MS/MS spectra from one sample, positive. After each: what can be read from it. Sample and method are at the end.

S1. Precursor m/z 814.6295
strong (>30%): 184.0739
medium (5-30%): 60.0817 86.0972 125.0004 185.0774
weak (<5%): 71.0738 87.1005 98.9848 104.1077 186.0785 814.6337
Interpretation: Fragments are those of a phosphatidylcholine. Mass fits PC 38:2, C46H88NO8P, as [M+H]+. It comes off at 5.0 min.

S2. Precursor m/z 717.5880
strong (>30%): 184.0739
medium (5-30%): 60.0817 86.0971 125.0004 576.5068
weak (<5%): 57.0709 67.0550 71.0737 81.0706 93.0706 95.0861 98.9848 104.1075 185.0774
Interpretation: sphingomyelin; SM 35:1;O2; C40H81N2O6P; [M+H]+. Only the total of carbons and double bonds is known. It comes off at 3.8 min.

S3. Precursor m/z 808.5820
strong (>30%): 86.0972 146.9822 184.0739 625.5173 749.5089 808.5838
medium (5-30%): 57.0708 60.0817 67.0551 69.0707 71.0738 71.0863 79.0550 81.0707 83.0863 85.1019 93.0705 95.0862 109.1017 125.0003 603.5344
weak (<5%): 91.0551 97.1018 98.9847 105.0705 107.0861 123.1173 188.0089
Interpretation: Best ion formula, uncertain: C44H84NNaO8P+. Estimated probability 0.52. It comes off at 4.7 min.

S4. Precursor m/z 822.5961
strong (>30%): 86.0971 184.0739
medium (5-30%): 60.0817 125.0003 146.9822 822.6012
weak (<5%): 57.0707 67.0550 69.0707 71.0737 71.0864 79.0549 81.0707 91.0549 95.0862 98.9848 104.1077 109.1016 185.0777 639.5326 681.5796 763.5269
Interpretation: The ion is C45H86NNaO8P+. This ion alone may not settle the call. Estimated probability 0.92. It comes off at 4.5 min.

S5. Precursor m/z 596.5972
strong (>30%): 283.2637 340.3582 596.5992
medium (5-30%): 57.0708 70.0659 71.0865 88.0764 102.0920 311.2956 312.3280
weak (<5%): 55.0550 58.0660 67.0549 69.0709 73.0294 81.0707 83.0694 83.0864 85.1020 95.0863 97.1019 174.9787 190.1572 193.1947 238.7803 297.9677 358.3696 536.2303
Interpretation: The ion is C38H78NO3+. Estimated probability 1.00. It comes off at 4.2 min.

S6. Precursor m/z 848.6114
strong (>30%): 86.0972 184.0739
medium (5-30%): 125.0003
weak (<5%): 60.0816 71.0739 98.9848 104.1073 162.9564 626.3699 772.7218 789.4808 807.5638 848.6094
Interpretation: Ion C49H87NO8P+, likely [M+H]+ of C49H86NO8P; structure open. Estimated probability 0.99. It comes off at 4.1 min.

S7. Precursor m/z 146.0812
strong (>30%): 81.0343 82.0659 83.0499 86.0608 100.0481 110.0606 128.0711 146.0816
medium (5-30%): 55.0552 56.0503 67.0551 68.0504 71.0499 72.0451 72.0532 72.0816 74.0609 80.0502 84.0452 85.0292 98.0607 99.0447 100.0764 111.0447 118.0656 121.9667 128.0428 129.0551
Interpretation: The ion is C6H12NO3+. Estimated probability 1.00. It comes off at 5.9 min.

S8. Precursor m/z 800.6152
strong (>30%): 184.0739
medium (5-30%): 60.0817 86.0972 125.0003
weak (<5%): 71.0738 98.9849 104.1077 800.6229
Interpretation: The ion is C45H87NO8P+. Estimated probability 1.00. It comes off at 4.6 min.

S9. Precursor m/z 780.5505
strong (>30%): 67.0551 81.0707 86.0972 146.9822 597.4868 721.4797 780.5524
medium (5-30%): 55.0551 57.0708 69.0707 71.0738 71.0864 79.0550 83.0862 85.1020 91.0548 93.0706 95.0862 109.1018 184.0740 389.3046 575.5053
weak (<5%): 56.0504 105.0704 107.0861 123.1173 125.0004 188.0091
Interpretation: Ion C42H80NNaO8P+, likely [M+Na]+ of C42H80NO8P; structure open. Likely class: Glycerophospholipids. Estimated probability 0.90. It comes off at 5.0 min.

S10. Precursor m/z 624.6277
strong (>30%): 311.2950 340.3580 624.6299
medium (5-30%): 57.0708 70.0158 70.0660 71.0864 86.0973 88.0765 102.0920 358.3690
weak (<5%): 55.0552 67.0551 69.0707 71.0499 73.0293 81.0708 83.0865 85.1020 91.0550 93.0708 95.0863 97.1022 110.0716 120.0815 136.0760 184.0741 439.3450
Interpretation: The ion is C40H82NO3+. Estimated probability 0.99. It comes off at 5.7 min.
Ranked candidates for C40H81NO3 [M+H]+: 48% 2-[2-hydroxyethyl(octadecyl)amino]ethyl octadecanoate, CCCCCCCCCCCCCCCCCCN(CCO)CCOC(=O)CCCCCCCCCCCCCCCCC; 52% none of these

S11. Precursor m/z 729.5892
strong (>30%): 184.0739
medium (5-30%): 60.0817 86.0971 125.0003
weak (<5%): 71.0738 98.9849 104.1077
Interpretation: sphingomyelin; SM 36:2;O2; C41H81N2O6P; [M+H]+. Only the total of carbons and double bonds is known. It comes off at 3.7 min.

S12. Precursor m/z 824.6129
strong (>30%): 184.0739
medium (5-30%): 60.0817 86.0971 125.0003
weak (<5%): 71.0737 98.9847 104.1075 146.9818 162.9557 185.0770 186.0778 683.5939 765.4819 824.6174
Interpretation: The ion is C47H87NO8P+. Estimated probability 0.99. It comes off at 4.4 min.

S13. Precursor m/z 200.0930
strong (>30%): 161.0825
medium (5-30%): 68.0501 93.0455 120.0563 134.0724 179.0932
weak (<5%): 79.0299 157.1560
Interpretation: Precursor ion composition C10H10N5+; no structure assigned. It comes off at 4.1 min.

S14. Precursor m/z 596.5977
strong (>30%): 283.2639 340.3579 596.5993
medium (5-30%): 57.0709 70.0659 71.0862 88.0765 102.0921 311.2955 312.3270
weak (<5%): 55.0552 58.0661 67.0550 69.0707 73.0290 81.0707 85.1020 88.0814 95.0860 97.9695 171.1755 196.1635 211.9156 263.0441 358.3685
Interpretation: The ion is C38H78NO3+. Estimated probability 1.00. It comes off at 4.6 min.

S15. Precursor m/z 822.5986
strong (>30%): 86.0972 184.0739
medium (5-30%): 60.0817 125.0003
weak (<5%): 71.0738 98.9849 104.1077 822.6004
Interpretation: The ion is C47H85NO8P+. Estimated probability 0.99. It comes off at 3.7 min.

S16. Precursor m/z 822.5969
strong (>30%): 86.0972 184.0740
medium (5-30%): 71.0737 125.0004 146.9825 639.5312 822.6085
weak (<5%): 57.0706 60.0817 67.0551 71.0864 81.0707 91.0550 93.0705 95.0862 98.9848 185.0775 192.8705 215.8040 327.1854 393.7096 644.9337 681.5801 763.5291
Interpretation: The ion is C45H86NNaO8P+. This ion alone may not settle the call. Estimated probability 0.98. It comes off at 4.8 min.

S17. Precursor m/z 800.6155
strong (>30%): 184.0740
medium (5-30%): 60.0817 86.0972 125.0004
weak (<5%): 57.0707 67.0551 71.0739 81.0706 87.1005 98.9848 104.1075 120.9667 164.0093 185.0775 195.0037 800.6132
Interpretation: The ion is C45H87NO8P+. Estimated probability 1.00. It comes off at 5.5 min.

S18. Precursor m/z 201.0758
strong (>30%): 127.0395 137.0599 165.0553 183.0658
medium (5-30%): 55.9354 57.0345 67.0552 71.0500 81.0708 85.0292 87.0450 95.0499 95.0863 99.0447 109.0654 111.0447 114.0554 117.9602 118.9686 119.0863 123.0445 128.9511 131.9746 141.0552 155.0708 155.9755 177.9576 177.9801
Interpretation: The ion is C9H13O5+. Estimated probability 0.99. It comes off at 5.8 min.

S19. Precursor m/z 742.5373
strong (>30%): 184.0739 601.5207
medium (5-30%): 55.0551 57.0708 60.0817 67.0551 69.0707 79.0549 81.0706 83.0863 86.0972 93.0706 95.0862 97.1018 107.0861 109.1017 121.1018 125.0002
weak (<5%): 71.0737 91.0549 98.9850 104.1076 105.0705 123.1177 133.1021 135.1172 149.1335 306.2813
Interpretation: The ion is C39H78NNaO8P+. This ion alone may not settle the call. Estimated probability 0.96. It comes off at 3.9 min.

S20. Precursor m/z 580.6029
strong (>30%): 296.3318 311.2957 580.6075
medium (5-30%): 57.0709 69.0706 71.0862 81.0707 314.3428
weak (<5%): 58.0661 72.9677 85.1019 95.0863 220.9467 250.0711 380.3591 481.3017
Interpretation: Ion C38H78NO2+, likely [M+H]+ of C38H77NO2; structure open. Likely class: Fatty Acyls. Estimated probability 0.87. It comes off at 4.9 min.

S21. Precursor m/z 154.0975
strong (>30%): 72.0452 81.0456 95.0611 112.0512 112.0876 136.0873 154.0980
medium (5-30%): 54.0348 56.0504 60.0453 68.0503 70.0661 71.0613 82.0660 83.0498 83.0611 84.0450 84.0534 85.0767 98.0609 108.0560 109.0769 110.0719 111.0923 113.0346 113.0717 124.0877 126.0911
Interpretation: The ion is C7H12N3O+. Estimated probability 1.00. It comes off at 5.1 min.

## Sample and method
Species: Mus musculus
MS platform: Q Exactive Plus
Method: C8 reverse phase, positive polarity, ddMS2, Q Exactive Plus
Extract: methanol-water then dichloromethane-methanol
Material: plasma
Treatment: uninfected control
Health: healthy
Latitude and longitude as deposited: 35.19 N, 97.44 W
Data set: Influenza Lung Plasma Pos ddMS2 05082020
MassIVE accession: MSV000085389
